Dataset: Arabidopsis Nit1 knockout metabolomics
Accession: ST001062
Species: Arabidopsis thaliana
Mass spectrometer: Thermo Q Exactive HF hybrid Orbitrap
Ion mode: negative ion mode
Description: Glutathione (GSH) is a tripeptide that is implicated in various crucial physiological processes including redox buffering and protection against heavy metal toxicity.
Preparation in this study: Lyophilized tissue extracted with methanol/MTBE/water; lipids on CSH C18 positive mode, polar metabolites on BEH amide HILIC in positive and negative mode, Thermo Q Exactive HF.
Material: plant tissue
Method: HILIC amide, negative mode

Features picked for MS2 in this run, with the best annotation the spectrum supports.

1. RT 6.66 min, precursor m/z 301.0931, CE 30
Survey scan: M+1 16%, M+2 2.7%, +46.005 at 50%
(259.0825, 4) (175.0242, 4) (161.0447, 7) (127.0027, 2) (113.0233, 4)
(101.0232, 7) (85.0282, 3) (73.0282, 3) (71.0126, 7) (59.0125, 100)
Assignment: The ion is C13H17O8-. Confidence 0.98.
Peak formulas, by exact mass: 59.0125 = C2H3O2-; 71.0126 = C3H3O2-; 101.0232 = C4H5O3-; 113.0233 = C5H5O3-; 161.0447 = C6H9O5-

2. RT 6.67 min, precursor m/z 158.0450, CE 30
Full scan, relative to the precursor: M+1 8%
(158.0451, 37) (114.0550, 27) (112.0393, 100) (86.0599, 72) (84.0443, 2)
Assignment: The ion is C6H8NO4-. Confidence 1.00.
Peak formulas, by exact mass: 86.0599 = C4H8NO- (C2O3 lost); 112.0393 = C5H6NO2- (CH2O2 lost); 114.0550 = C5H8NO2- (CO2 lost); 158.0451 = C6H8NO4- precursor

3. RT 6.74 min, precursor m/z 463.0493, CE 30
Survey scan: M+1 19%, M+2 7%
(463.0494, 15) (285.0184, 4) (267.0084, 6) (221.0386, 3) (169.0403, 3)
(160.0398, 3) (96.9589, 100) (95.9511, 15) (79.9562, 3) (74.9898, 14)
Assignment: Ion C16H19N2O10S2-, likely [M-H]- of C16H20N2O10S2; structure open. Likely class: Organooxygen compounds. Confidence 0.95.
Peak formulas, by exact mass: 74.9898 = C2H3OS-; 96.9589 = HO4S-; 463.0494 = C16H19N2O10S2- precursor
Structure candidates for C16H20N2O10S2 [M-H]-, most likely first: 4-Hydroxy-3-indolylmethylglucosinolate, O=S(=O)(O)ON=C(Cc1c[nH]c2cccc(O)c12)SC1OC(CO)C(O)C(O)C1O 0.13; O=S(=O)(O)ON=C(Cc1cc2c(O)cccc2[nH]1)SC1OC(CO)C(O)C(O)C1O 0.05; O=S(=O)(O)ON=C(Cc1cn(O)c2ccccc12)SC1OC(CO)C(O)C(O)C1O 0.03; none of these 0.79

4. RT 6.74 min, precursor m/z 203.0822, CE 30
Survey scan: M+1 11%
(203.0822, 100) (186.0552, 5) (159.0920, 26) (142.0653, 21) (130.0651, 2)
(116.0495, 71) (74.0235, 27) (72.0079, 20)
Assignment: Neutral formula C11H12N2O2 ([M-H]-); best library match Tryptophan, SMILES NC(Cc1c[nH]c2ccccc12)C(=O)O.
Peak formulas, by exact mass: 72.0079 = C2H2NO2-; 74.0235 = C2H4NO2- glycinate; 116.0495 = C8H6N- (*c1c[nH]c2ccccc12); 130.0651 = C9H8N- (*Cc1c[nH]c2ccccc12); 142.0653 = C10H8N- (CH3NO2 lost); 159.0920 = C10H11N2- (CO2 lost); 186.0552 = C11H8NO2- (NH3 lost); 203.0822 = C11H11N2O2- precursor

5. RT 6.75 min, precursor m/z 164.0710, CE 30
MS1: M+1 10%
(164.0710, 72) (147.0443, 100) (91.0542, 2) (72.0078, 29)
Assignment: Phenylalanine, NC(Cc1ccccc1)C(=O)O; C9H11NO2, [M-H]-. No standard was run. Confidence 0.97.
Peak formulas, by exact mass: 72.0078 = C2H2NO2- (C7H8 lost); 147.0443 = C9H7O2- (NH3 lost); 164.0710 = C9H10NO2- precursor
Structure candidates for C9H11NO2 [M-H]-, most likely first: Phenylalanine, NC(Cc1ccccc1)C(=O)O 0.97; none of these 0.03

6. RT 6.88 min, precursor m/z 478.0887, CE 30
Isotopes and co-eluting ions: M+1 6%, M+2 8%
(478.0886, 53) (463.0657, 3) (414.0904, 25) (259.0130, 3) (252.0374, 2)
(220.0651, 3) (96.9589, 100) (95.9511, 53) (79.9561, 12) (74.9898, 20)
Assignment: [M-H]-, C15H29NO10S3, C[S+]([O-])CCCCCCCC(=NOS(=O)(=O)O)SC1OC(CO)C(O)C(O)C1O, Glucoibarin [level 2].
Peak formulas, by exact mass: 74.9898 = C2H3OS-; 96.9589 = HO4S- hydrogen sulfate; 478.0886 = C15H28NO10S3- precursor

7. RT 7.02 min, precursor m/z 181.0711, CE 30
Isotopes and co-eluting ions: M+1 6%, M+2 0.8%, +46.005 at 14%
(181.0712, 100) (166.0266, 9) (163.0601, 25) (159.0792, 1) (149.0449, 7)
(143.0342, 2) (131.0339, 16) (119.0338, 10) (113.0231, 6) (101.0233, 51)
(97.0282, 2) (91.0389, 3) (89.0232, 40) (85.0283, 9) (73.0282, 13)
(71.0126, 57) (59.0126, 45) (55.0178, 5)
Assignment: Level 3: C6H14O6 | [M-H]- | Mannitol or isomer | OCC(O)C(O)C(O)C(O)CO.
Peak formulas, by exact mass: 55.0178 = C3H3O-; 59.0126 = C2H3O2-; 71.0126 = C3H3O2-; 73.0282 = C3H5O2-; 85.0283 = C4H5O2- (C2H8O4 lost); 89.0232 = C3H5O3- (C3H8O3 lost); 97.0282 = C5H5O2- (CH8O4 lost); 101.0233 = C4H5O3- (C2H8O3 lost); 113.0231 = C5H5O3- (CH8O3 lost); 119.0338 = C4H7O4- (C2H6O2 lost); 131.0339 = C5H7O4- (CH6O2 lost); 149.0449 = C5H9O5- (CH4O lost); 163.0601 = C6H11O5- (H2O lost); 181.0712 = C6H13O6- precursor

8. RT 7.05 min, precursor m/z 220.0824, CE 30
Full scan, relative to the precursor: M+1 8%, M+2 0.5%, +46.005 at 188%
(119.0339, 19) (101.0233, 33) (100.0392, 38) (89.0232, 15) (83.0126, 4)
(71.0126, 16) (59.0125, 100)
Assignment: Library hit: N-acetylglucosamine; C8H15NO6; [M-H]-; CC(O)=NC1C(O)OC(CO)C(O)C1O. Could also be N-Acetyl-D-Mannosamine (CC(O)=NC(C=O)C(O)C(O)C(O)CO).
Peak formulas, by exact mass: 59.0125 = C2H3O2-; 71.0126 = C3H3O2-; 83.0126 = C4H3O2-; 89.0232 = C3H5O3-; 100.0392 = C4H6NO2-; 101.0233 = C4H5O3-; 119.0339 = C4H7O4-

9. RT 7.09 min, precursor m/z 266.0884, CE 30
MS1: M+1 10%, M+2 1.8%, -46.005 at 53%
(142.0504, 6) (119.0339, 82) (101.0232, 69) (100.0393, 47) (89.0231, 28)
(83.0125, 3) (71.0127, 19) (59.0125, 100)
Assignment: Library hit: N-acetylglucosamine; C8H15NO6; [M+HCOO]-; CC(O)=NC1C(O)OC(CO)C(O)C1O. The spectrum does not separate it from N-Acetyl-D-Mannosamine (CC(O)=NC(C=O)C(O)C(O)C(O)CO).
Peak formulas, by exact mass: 59.0125 = C2H3O2-; 71.0127 = C3H3O2-; 83.0125 = C4H3O2-; 89.0231 = C3H5O3-; 100.0393 = C4H6NO2-; 101.0232 = C4H5O3-; 119.0339 = C4H7O4-; 142.0504 = C6H8NO3-

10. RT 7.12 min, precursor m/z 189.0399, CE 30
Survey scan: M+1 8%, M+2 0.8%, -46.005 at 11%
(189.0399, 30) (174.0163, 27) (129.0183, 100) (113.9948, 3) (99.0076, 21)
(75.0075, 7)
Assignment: The ion is C7H9O6-. Confidence 1.00.
Peak formulas, by exact mass: 75.0075 = C2H3O3-; 99.0076 = C4H3O3- (C3H6O3 lost); 129.0183 = C5H5O4- (C2H4O2 lost); 174.0163 = C6H6O6-•; 189.0399 = C7H9O6- precursor

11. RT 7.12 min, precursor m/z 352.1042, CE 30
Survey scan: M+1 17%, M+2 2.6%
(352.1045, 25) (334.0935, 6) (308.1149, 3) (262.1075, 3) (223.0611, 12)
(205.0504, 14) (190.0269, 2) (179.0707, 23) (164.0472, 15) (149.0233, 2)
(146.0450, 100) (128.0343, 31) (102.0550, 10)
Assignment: Ion C16H18NO8-, likely [M-H]- of C16H19NO8; structure open. Confidence 1.00.
Peak formulas, by exact mass: 102.0550 = C4H8NO2-; 128.0343 = C5H6NO3-; 146.0450 = C5H8NO4-; 164.0472 = C9H8O3-•; 179.0707 = C10H11O3-; 205.0504 = C11H9O4-; 223.0611 = C14H9NO2-•; 352.1045 = C16H18NO8- precursor
Structure candidates for C16H19NO8 [M-H]-, most likely first: COc1cc(C=CC(=O)NC(CCC(=O)O)C(=O)O)cc(OC)c1O (in silico) 0.19; none of these 0.81

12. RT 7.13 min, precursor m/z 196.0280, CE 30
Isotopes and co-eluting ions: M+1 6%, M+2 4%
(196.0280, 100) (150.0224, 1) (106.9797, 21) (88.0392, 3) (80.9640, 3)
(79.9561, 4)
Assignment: Ion formula probably C5H10NO5S-. Confidence 0.86.
Peak formulas, by exact mass: 80.9640 = HO3S-; 88.0392 = C3H6NO2-; 106.9797 = C2H3O3S- (C3H7NO2 lost); 196.0280 = C5H10NO5S- precursor

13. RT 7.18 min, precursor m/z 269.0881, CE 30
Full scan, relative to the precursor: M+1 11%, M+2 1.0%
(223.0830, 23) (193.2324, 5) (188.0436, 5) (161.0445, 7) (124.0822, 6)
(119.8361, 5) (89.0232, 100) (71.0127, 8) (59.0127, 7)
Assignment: The ion is C9H17O9-. Confidence 1.00.
Peak formulas, by exact mass: 59.0127 = C2H3O2-; 71.0127 = C3H3O2-; 89.0232 = C3H5O3-; 161.0445 = C6H9O5-

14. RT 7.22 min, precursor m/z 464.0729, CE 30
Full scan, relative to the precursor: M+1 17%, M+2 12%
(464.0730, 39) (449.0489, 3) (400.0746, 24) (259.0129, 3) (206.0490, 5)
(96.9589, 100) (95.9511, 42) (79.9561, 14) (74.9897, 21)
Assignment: Level 2: (Methylsulfinyl)hexyl glucosinolate | C14H27NO10S3 | [M-H]- | C[S+]([O-])CCCCCCC(=NOS(=O)(=O)O)SC1OC(CO)C(O)C(O)C1O.
Peak formulas, by exact mass: 74.9897 = C2H3OS-; 96.9589 = HO4S- hydrogen sulfate; 464.0730 = C14H26NO10S3- precursor

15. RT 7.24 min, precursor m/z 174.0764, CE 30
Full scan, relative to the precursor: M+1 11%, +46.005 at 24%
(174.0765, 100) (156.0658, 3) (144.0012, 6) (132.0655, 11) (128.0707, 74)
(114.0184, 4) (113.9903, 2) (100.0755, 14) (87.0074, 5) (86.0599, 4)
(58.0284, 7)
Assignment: The ion is C7H12NO4-. Confidence 1.00.
Peak formulas, by exact mass: 58.0284 = C2H4NO-; 86.0599 = C4H8NO- (C3H4O3 lost); 87.0074 = C3H3O3- (C4H9NO lost); 100.0755 = C5H10NO- (C2H2O3 lost); 114.0184 = C4H4NO3- (C3H8O lost); 128.0707 = C6H10NO2- (CH2O2 lost); 132.0655 = C5H10NO3- (C2H2O lost); 174.0765 = C7H12NO4- precursor

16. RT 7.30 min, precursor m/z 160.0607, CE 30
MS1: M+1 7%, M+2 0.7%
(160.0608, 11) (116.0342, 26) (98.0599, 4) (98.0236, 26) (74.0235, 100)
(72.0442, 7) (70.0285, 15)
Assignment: C6H11NO4, [M-H]-, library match (level 2). SMILES CC(O)=NC(C(=O)O)C(C)O.
Peak formulas, by exact mass: 70.0285 = C3H4NO- (C3H6O3 lost); 72.0442 = C3H6NO- (C3H4O3 lost); 74.0235 = C2H4NO2- glycinate; 98.0236 = C4H4NO2- (C2H6O2 lost); 116.0342 = C4H6NO3- (C2H4O lost); 160.0608 = C6H10NO4- precursor

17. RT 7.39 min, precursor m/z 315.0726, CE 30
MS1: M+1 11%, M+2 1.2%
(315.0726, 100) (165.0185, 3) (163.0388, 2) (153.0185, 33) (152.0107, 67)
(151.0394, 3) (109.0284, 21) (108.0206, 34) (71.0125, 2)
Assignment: gentisic acid 5-O-beta-glucoside, C13H16O9, [M-H]-, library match (level 2). SMILES O=C(O)c1cc(OC2OC(CO)C(O)C(O)C2O)ccc1O Regioisomers cannot be ruled out by MS2.
Peak formulas, by exact mass: 71.0125 = C3H3O2-; 108.0206 = C6H4O2-•; 109.0284 = C6H5O2-; 151.0394 = C8H7O3-; 152.0107 = C7H4O4-•; 153.0185 = C7H5O4-; 163.0388 = C9H7O3-; 165.0185 = C8H5O4-; 315.0726 = C13H15O9- precursor

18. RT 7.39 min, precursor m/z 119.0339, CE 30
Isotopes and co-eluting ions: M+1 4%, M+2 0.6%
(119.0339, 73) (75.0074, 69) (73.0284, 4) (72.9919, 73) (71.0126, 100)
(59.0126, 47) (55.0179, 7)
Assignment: The ion is C4H7O4-. Confidence 0.92.
Peak formulas, by exact mass: 55.0179 = C3H3O- (CH2O2 + H2O lost); 59.0126 = C2H3O2- (C2H4O2 lost); 71.0126 = C3H3O2- (CH4O2 lost); 72.9919 = C2HO3- (C2H6O lost); 73.0284 = C3H5O2- (CH2O2 lost); 75.0074 = C2H3O3- (C2H4O lost); 119.0339 = C4H7O4- precursor

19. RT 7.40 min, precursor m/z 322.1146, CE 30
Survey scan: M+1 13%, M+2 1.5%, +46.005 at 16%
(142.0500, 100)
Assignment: The ion is C12H20NO9-. Confidence 0.94.
Peak formulas, by exact mass: 142.0500 = C6H8NO3-

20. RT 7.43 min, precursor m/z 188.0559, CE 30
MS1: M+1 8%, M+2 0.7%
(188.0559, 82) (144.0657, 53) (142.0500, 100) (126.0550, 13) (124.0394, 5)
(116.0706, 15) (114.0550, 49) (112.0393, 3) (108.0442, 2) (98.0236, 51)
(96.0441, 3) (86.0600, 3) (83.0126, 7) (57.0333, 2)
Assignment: The ion is C7H10NO5-. Confidence 0.99.
Peak formulas, by exact mass: 83.0126 = C4H3O2-; 98.0236 = C4H4NO2- (C3H6O3 lost); 114.0550 = C5H8NO2- (C2H2O3 lost); 116.0706 = C5H10NO2- (C2O3 lost); 124.0394 = C6H6NO2- (CH2O2 + H2O lost); 126.0550 = C6H8NO2- (CH2O3 lost); 142.0500 = C6H8NO3- (CH2O2 lost); 144.0657 = C6H10NO3- (CO2 lost); 188.0559 = C7H10NO5- precursor

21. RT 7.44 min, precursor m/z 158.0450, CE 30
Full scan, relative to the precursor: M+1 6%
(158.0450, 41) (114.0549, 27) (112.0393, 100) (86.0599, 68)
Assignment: The ion is C6H8NO4-. Confidence 1.00.
Peak formulas, by exact mass: 86.0599 = C4H8NO- (C2O3 lost); 112.0393 = C5H6NO2- (CH2O2 lost); 114.0549 = C5H8NO2- (CO2 lost); 158.0450 = C6H8NO4- precursor

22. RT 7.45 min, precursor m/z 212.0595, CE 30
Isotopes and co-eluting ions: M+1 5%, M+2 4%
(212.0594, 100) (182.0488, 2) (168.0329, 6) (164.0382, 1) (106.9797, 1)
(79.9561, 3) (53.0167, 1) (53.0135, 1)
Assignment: Ion C6H14NO5S-, likely [M-H]- of C6H15NO5S; structure open. Confidence 0.97.
Peak formulas, by exact mass: 106.9797 = C2H3O3S-; 164.0382 = C5H10NO3S- (CH4O2 lost); 168.0329 = C4H10NO4S- (C2H4O lost); 182.0488 = C5H12NO4S- (CH2O lost); 212.0594 = C6H14NO5S- precursor
Structure candidates for C6H15NO5S [M-H]-, most likely first: O=S(=O)(O)CCN(CCO)CCO 0.45; CC[N+]([O-])(CCO)CCS(=O)(=O)O (in silico) 0.07; none of these 0.48

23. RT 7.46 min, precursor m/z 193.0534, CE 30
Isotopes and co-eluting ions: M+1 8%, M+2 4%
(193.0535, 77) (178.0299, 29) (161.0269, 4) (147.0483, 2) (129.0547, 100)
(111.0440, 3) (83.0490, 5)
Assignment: The ion is C7H13O4S-. Confidence 0.93.
Peak formulas, by exact mass: 83.0490 = C5H7O-; 129.0547 = C6H9O3- (CH4OS lost); 161.0269 = C6H9O3S- (CH4O lost); 193.0535 = C7H13O4S- precursor

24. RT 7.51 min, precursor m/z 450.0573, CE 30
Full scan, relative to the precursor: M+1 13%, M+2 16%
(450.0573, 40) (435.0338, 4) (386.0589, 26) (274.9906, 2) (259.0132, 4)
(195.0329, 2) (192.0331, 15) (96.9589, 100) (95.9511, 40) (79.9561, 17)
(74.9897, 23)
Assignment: [M-H]-, C13H25NO10S3, CS(=O)CCCCCC(=NOS(=O)(=O)O)SC1OC(CO)C(O)C(O)C1O, (Methylsulfinyl)pentyl glucosinolate [level 2].
Peak formulas, by exact mass: 74.9897 = C2H3OS-; 96.9589 = HO4S- hydrogen sulfate; 192.0331 = C6H10NO4S-; 259.0132 = C7H15O4S3-; 450.0573 = C13H24NO10S3- precursor

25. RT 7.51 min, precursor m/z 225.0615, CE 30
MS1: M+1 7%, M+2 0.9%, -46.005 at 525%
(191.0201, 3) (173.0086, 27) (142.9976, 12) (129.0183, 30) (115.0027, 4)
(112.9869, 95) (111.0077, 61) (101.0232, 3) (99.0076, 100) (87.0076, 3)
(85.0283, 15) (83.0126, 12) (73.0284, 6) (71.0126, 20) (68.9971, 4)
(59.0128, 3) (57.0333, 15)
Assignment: The ion is C7H13O8-. Confidence 1.00.
Peak formulas, by exact mass: 57.0333 = C3H5O-; 68.9971 = C3HO2-; 71.0126 = C3H3O2-; 73.0284 = C3H5O2-; 83.0126 = C4H3O2-; 85.0283 = C4H5O2-; 99.0076 = C4H3O3-; 111.0077 = C5H3O3-; 112.9869 = C4HO4-; 115.0027 = C4H3O4-; 129.0183 = C5H5O4- (C2H8O4 lost); 142.9976 = C5H3O5- (C2H10O3 lost); 173.0086 = C6H5O6- (CH8O2 lost)
